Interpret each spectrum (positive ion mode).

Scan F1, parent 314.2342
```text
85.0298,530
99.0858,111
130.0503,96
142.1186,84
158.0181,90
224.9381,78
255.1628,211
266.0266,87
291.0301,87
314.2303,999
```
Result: No confident match or formula. Retention time: 5.6 min.

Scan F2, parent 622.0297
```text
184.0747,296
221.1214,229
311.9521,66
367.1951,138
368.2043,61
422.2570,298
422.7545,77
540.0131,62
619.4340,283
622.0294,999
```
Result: Not annotated. Retention time: 9.5 min.

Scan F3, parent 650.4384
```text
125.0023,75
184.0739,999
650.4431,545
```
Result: Composition C33H65NO9P+; not identified further. Likely class: Glycerophospholipids. (p = 1.00). Retention time: 9.6 min.
Peak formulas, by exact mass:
  650.4431 C33H65NO9P+ (precursor)
  184.0739 C5H15NO4P+

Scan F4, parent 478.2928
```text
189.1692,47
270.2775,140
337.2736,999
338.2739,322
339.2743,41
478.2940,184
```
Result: lysophosphatidylethanolamine; LPE 18:2; C23H44NO7P; [M+H]+. Retention time: 7.8 min.
Peak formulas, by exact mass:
  478.2940 C23H45NO7P+ (precursor)
  337.2736 C21H37O3+

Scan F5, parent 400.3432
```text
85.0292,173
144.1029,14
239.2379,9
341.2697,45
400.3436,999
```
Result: CAR 16:0, C23H45NO4, [M+H]+; acylcarnitine by its class-specific fragments. Retention time: 8.6 min.
Peak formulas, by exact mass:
  400.3436 C23H46NO4+ (precursor)
  341.2697 C20H37O4+ loss of C3H9N
  239.2379 C16H31O+
  144.1029 C7H14NO2+
  85.0292 C4H5O2+

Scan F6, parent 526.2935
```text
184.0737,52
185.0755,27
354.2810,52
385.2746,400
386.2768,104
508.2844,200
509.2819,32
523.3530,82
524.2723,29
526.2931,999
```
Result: Composition C27H45NO7P+; not identified further. (p = 1.00). Retention time: 8.0 min.
Peak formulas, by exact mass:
  526.2931 C27H45NO7P+ (precursor)
  508.2844 C27H43NO6P+ loss of H2O
  385.2746 C25H37O3+
  354.2810 C24H36NO+
  184.0737 C5H15NO4P+

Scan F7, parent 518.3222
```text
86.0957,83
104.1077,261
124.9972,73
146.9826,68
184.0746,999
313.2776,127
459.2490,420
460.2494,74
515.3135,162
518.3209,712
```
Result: Composition C24H50NNaO7P+; not identified further. Likely class: Glycerophospholipids. (p = 1.00). Retention time: 8.3 min.
Peak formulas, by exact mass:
  518.3209 C24H50NNaO7P+ (precursor)
  459.2490 C21H41NaO7P+ loss of C3H9N
  313.2776 C22H35N+•
  146.9826 C2H5NaO4P+
  104.1077 C5H14NO+

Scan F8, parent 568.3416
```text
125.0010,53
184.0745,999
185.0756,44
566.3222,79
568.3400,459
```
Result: Composition C30H51NO7P+; not identified further. (p = 0.99). Retention time: 7.9 min.
Peak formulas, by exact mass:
  568.3400 C30H51NO7P+ (precursor)
  184.0745 C5H15NO4P+
  125.0010 C2H6O4P+

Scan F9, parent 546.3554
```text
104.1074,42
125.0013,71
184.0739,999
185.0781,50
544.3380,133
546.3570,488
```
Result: lysophosphatidylcholine; LPC 20:3; C28H52NO7P; [M+H]+. Retention time: 8.1 min.
Peak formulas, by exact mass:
  546.3570 C28H53NO7P+ (precursor)
  184.0739 C5H15NO4P+
  104.1074 C5H14NO+

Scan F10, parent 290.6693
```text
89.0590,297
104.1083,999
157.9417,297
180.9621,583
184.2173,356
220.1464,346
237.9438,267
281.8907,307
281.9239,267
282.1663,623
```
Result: No confident match or formula. Retention time: 9.0 min.

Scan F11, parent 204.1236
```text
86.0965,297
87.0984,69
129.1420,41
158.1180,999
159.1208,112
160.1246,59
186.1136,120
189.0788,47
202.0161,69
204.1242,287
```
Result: Composition C9H18NO4+; not identified further. This ion alone may not settle the call. (p = 0.92). Retention time: 3.8 min.
Peak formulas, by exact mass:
  204.1242 C9H18NO4+ (precursor)
  186.1136 C9H16NO3+ loss of H2O
  158.1180 C8H16NO2+ loss of CH2O2
  86.0965 C5H12N+

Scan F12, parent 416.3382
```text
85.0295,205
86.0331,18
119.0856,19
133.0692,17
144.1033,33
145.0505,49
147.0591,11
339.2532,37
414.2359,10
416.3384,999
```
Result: acylcarnitine; CAR 16:0;O; C23H45NO5; [M+H]+. Retention time: 7.7 min.
Peak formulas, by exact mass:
  416.3384 C23H46NO5+ (precursor)
  339.2532 C20H35O4+ loss of C3H11NO
  145.0505 C6H9O4+
  144.1033 C7H14NO2+
  119.0856 C9H11+
  85.0295 C4H5O2+

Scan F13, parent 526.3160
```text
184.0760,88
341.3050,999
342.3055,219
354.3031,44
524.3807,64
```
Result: Composition C24H49NO9P+; not identified further. Likely class: Glycerophospholipids. (p = 1.00). Retention time: 8.8 min.
Peak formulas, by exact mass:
  354.3031 C21H40NO3+
  341.3050 C21H41O3+
  184.0760 C12H10NO+

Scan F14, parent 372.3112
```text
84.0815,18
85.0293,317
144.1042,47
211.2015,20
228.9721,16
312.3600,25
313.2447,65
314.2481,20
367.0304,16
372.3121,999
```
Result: Composition C21H42NO4+; not identified further. Likely class: Fatty Acyls. (p = 1.00). Retention time: 7.7 min.
Peak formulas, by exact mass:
  372.3121 C21H42NO4+ (precursor)
  85.0293 C4H5O2+
  84.0815 C5H10N+

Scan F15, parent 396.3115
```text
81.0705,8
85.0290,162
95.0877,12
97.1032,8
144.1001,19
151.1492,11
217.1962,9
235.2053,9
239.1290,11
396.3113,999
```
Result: Composition C23H42NO4+; not identified further. Likely class: Fatty Acyls. (p = 1.00). Retention time: 7.6 min.
Peak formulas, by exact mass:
  396.3113 C23H42NO4+ (precursor)
  239.1290 C13H19O4+
  235.2053 C16H27O+
  217.1962 C16H25+
  151.1492 C11H19+
  85.0290 C4H5O2+
  81.0705 C6H9+

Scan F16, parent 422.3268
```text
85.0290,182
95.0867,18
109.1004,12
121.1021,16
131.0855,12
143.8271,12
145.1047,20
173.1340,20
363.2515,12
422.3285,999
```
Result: Composition C25H44NO4+; not identified further. Likely class: Fatty Acyls. (p = 0.98). Retention time: 8.0 min.
Peak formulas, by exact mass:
  422.3285 C25H44NO4+ (precursor)
  173.1340 C13H17+
  131.0855 C10H11+
  121.1021 C9H13+
  95.0867 C7H11+
  85.0290 C4H5O2+

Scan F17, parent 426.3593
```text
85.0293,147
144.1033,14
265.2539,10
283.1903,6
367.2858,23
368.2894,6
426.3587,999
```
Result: Lipid: CAR 18:1 (C25H47NO4, [M+H]+). Retention time: 8.8 min.
Peak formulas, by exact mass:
  426.3587 C25H48NO4+ (precursor)
  367.2858 C22H39O4+ loss of C3H9N
  283.1903 C16H27O4+
  265.2539 C18H33O+
  144.1033 C7H14NO2+
  85.0293 C4H5O2+

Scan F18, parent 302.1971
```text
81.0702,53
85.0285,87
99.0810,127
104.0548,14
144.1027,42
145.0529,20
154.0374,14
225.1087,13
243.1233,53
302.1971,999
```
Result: Lipid: CAR 8:1;O (C15H27NO5, [M+H]+). Retention time: 3.7 min.
Peak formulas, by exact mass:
  302.1971 C15H28NO5+ (precursor)
  243.1233 C12H19O5+ loss of C3H9N
  145.0529 C9H7NO+•
  144.1027 C7H14NO2+
  99.0810 C6H11O+
  85.0285 C4H5O2+
  81.0702 C6H9+

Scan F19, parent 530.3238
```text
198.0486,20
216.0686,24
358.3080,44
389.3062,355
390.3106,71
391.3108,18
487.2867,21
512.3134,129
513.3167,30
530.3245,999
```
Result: Lipid LPE 22:4 (C27H48NO7P, [M+H]+); chains and positions are not fixed. (p = 0.93). Retention time: 8.5 min.
Peak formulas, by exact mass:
  512.3134 C27H47NO6P+ loss of H2O
  389.3062 C25H41O3+

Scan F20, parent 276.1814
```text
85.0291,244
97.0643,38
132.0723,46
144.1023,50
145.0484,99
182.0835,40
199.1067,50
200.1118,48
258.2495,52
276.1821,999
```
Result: acylcarnitine; CAR 6:0;O; C13H25NO5; [M+H]+. Retention time: 2.8 min.
Peak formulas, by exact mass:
  276.1821 C13H26NO5+ (precursor)
  144.1023 C7H14NO2+
  97.0643 C6H9O+
  85.0291 C4H5O2+

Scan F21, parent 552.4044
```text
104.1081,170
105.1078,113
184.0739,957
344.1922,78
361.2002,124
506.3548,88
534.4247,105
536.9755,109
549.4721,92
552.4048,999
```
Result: Fragments are those of a lysophosphatidylcholine. Mass fits LPC 20:0, C28H58NO7P, as [M+H]+. Retention time: 9.9 min.
Peak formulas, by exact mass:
  552.4048 C28H59NO7P+ (precursor)
  184.0739 C5H15NO4P+
  104.1081 C5H14NO+

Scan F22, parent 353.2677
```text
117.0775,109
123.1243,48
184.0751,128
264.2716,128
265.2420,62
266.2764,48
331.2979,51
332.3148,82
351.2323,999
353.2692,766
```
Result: Unassigned. Retention time: 10.0 min.

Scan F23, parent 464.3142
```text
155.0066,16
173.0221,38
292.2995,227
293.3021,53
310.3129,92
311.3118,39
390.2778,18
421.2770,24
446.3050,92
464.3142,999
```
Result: C23H47NO6P+; most likely C23H46NO6P as [M+H]+. No structure assigned. Likely class: Glycerophospholipids. (p = 0.94). Retention time: 8.6 min.
Peak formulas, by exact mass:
  464.3142 C23H47NO6P+ (precursor)
  446.3050 C23H45NO5P+ loss of H2O
  390.2778 C20H41NO4P+ loss of C3H6O2
  310.3129 C20H40NO+
  292.2995 C20H38N+
  173.0221 C3H10O6P+
Possible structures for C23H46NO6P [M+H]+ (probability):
  CCCCCC=CCC=CCCCCCCCCNCCOP(=O)(O)OCC(O)CO (in silico) (0.14)
  none of these (0.86)

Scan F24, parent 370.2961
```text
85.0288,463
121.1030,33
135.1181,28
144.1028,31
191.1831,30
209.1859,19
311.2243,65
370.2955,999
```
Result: Level 3: CAR 14:1 | C21H39NO4 | [M+H]+. Retention time: 7.3 min.
Peak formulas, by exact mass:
  370.2955 C21H40NO4+ (precursor)
  311.2243 C18H31O4+ loss of C3H9N
  144.1028 C7H14NO2+
  135.1181 C10H15+
  85.0288 C4H5O2+

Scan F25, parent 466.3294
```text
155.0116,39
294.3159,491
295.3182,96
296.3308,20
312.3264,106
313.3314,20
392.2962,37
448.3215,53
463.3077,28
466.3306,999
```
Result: C23H49NO6P+; most likely C23H48NO6P as [M+H]+. No structure assigned. Likely class: Glycerophospholipids. (p = 0.96). Retention time: 9.2 min.
Peak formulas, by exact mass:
  466.3306 C23H49NO6P+ (precursor)
  448.3215 C23H47NO5P+ loss of H2O
  312.3264 C20H42NO+
  296.3308 C20H42N+
  294.3159 C20H40N+
  155.0116 C3H8O5P+
Possible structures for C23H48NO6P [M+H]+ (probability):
  CCCCCCCCC=CCCCCCCCCNCCOP(=O)(O)OCC(O)CO (in silico) (0.09)
  none of these (0.91)

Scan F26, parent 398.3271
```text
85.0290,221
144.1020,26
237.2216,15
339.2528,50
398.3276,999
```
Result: [M+H]+ of CAR 16:1, C23H43NO4 (rule-based lipid annotation). Double-bond position and branching are not determined. Retention time: 8.0 min.
Peak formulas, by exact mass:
  398.3276 C23H44NO4+ (precursor)
  339.2528 C20H35O4+ loss of C3H9N
  237.2216 C16H29O+
  144.1020 C7H14NO2+
  85.0290 C4H5O2+

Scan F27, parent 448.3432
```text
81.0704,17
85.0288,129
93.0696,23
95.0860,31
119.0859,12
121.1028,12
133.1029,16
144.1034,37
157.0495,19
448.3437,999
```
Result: CAR 20:4, C27H45NO4, [M+H]+; acylcarnitine by its class-specific fragments. Retention time: 8.3 min.
Peak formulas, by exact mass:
  448.3437 C27H46NO4+ (precursor)
  157.0495 C7H9O4+
  144.1034 C7H14NO2+
  119.0859 C9H11+
  95.0860 C7H11+
  93.0696 C7H9+
  85.0288 C4H5O2+
  81.0704 C6H9+

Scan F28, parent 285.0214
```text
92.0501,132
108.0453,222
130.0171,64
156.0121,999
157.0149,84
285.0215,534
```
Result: [M+H]+ of Sulfachloropyridazine (C10H9ClN4O2S); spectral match. c1cc(S(=O)(=O)Nc2ccc(Cl)nn2)ccc1N Ambiguous: Sulfaclozine (Nc1ccc(S(=O)(=O)Nc2cncc(Cl)n2)cc1) fits too. Retention time: 3.9 min.
Peak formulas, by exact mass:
  285.0215 C10H10ClN4O2S+ (precursor)
  156.0121 C6H6NO2S+
  130.0171 C4H5ClN3+
  108.0453 C6H6NO+
  92.0501 C6H6N+

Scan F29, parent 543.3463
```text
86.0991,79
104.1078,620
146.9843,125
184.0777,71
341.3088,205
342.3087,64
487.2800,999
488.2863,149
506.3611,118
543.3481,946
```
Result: Unknown. Retention time: 9.1 min.

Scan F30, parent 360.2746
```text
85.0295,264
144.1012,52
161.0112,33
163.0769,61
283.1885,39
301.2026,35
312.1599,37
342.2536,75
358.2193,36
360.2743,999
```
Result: acylcarnitine; CAR 12:0;O; C19H37NO5; [M+H]+. Retention time: 6.1 min.
Peak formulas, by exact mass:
  360.2743 C19H38NO5+ (precursor)
  301.2026 C16H29O5+ loss of C3H9N
  163.0769 C10H11O2+
  85.0295 C4H5O2+

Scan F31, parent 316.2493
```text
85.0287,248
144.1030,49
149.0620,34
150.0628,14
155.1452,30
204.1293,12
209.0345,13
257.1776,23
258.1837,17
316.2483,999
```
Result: Lipid: CAR 10:0 (C17H33NO4, [M+H]+). The spectrum gives chain length, not branching or attachment site. Retention time: 6.1 min.
Peak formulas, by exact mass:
  316.2483 C17H34NO4+ (precursor)
  144.1030 C7H14NO2+
  85.0287 C4H5O2+

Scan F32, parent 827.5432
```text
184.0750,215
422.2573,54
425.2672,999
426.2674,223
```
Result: Composition C50H76NaO8+; not identified further. (p = 0.92). Retention time: 9.5 min.
Peak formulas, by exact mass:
  425.2672 C25H38NaO4+

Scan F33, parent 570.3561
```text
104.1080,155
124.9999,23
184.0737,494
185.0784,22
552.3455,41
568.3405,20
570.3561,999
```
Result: LPC 22:5, C30H52NO7P, [M+H]+; lysophosphatidylcholine by its class-specific fragments. Retention time: 8.2 min.
Peak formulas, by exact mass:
  570.3561 C30H53NO7P+ (precursor)
  552.3455 C30H51NO6P+ loss of H2O
  184.0737 C5H15NO4P+
  124.9999 C2H6O4P+
  104.1080 C5H14NO+

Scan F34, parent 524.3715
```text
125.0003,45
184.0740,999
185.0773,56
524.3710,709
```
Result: Composition C26H55NO7P+; not identified further. Likely class: Glycerophospholipids. (p = 1.00). Retention time: 8.9 min.
Peak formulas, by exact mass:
  524.3710 C26H55NO7P+ (precursor)
  184.0740 C5H15NO4P+
  125.0003 C2H6O4P+

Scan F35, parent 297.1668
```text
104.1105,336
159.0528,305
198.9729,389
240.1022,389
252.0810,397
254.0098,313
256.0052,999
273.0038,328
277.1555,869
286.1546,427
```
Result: Unassigned. Retention time: 8.2 min.

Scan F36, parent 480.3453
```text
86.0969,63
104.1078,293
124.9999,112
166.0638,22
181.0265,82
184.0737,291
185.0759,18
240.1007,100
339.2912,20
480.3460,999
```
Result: C24H51NO6P+; most likely C24H50NO6P as [M+H]+. No structure assigned. Likely class: Glycerophospholipids. (p = 0.99). Retention time: 8.5 min.
Peak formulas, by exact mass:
  480.3460 C24H51NO6P+ (precursor)
  339.2912 C21H39O3+
  240.1007 C8H19NO5P+
  184.0737 C5H15NO4P+
  181.0265 C5H10O5P+
  166.0638 C5H13NO3P+
  124.9999 C2H6O4P+
  104.1078 C5H14NO+
  86.0969 C5H12N+

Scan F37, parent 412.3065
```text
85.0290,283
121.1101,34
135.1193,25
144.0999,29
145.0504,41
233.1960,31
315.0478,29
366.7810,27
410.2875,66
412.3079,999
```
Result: Composition C23H42NO5+; not identified further. Likely class: Fatty Acyls. (p = 0.92). Retention time: 6.9 min.
Peak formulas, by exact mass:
  412.3079 C23H42NO5+ (precursor)
  145.0504 C6H9O4+
  85.0290 C4H5O2+

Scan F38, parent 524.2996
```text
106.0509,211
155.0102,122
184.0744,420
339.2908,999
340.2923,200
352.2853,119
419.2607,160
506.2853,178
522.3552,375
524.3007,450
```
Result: C24H47NO9P+; most likely C24H46NO9P as [M+H]+. No structure assigned. Likely class: Glycerophospholipids. (p = 0.97). Retention time: 8.4 min.
Peak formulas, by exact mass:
  524.3007 C24H47NO9P+ (precursor)
  352.2853 C21H38NO3+
  339.2908 C21H39O3+
  184.0744 C5H15NO4P+
  155.0102 C3H8O5P+
  106.0509 C3H8NO3+

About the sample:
Organism or sample type: Mus musculus
MS platform: Bruker impact HD (Q-TOF)
Preparation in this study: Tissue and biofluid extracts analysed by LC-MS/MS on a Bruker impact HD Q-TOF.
Sample: treatment: saline (vehicle control); time: embryonic day 17.5; material: placenta
Study: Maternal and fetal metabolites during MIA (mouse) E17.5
Keywords: Microbiome, pregnancy, fetomaternal
